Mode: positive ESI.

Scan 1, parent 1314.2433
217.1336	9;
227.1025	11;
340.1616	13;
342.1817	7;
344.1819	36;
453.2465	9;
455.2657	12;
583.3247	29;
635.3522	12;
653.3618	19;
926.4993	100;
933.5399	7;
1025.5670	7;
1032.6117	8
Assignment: No confident match or formula. Elutes at 7.6 min.

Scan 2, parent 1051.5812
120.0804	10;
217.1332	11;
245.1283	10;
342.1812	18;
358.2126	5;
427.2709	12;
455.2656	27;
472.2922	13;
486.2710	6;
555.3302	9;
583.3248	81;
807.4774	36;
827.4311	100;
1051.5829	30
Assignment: Unknown. Elutes at 7.6 min.

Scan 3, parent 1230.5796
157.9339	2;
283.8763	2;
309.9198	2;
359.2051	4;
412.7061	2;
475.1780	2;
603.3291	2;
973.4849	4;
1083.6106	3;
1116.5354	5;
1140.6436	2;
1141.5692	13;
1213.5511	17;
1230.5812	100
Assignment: Not annotated. Elutes at 7.7 min.

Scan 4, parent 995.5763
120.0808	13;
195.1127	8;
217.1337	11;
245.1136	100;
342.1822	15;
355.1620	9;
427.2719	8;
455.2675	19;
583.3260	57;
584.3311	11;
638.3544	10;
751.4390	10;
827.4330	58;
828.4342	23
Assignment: No confident match or formula. Elutes at 7.7 min.

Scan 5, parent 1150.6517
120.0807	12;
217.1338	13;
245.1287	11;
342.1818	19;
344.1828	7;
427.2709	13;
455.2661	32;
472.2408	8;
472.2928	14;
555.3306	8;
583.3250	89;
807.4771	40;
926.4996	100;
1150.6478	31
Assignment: Unassigned. Elutes at 7.7 min.

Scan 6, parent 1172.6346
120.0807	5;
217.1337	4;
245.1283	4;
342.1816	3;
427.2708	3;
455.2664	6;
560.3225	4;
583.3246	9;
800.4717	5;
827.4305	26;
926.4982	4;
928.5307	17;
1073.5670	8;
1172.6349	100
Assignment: Unknown. Elutes at 7.7 min.

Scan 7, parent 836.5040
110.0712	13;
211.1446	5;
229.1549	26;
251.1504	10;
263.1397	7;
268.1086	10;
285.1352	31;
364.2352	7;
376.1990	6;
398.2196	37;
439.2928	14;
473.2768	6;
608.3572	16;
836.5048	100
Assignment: No annotation. Elutes at 7.7 min.

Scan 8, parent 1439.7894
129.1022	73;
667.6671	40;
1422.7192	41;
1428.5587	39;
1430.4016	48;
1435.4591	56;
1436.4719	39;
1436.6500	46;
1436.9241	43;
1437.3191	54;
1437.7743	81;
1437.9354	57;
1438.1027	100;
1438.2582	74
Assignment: No annotation. Elutes at 7.8 min.

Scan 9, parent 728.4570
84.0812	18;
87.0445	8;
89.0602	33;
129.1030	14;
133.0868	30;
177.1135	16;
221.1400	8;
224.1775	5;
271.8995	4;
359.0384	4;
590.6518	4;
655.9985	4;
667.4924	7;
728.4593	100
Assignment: Unknown. Elutes at 8.0 min.

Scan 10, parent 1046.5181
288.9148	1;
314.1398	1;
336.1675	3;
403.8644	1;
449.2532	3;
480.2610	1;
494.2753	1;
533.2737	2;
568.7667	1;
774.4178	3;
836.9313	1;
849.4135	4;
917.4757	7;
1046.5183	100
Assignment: Unknown. Elutes at 8.0 min.

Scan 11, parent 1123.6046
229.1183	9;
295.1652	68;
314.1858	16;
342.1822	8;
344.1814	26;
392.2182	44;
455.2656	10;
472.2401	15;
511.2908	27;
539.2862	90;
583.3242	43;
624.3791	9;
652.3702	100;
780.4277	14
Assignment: Not annotated. Elutes at 8.1 min.

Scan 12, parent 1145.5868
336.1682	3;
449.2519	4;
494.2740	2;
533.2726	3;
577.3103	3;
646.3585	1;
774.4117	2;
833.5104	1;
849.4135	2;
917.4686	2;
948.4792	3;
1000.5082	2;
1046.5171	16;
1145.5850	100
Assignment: Unknown. Elutes at 8.1 min.

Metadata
Acquired on: Orbitrap Fusion Lumos
Study design: Bifidobacterium longum was grown for 8 hours with or without a bile salt hydrolase inhibitor (GR-7) and with cholic acid and deoxycholic acid. The study examines how inhibiting bile salt hydrolase changes the metabolome, with media and blank controls.
Preparation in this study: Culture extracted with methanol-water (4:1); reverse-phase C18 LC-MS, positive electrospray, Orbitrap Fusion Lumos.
This injection: run type: medium control; treatment: cholic acid and deoxycholic acid without GR-7; extract: methanol-water (4:1); material: culture; method: C18 reverse phase, positive ESI, Orbitrap Fusion Lumos
Study: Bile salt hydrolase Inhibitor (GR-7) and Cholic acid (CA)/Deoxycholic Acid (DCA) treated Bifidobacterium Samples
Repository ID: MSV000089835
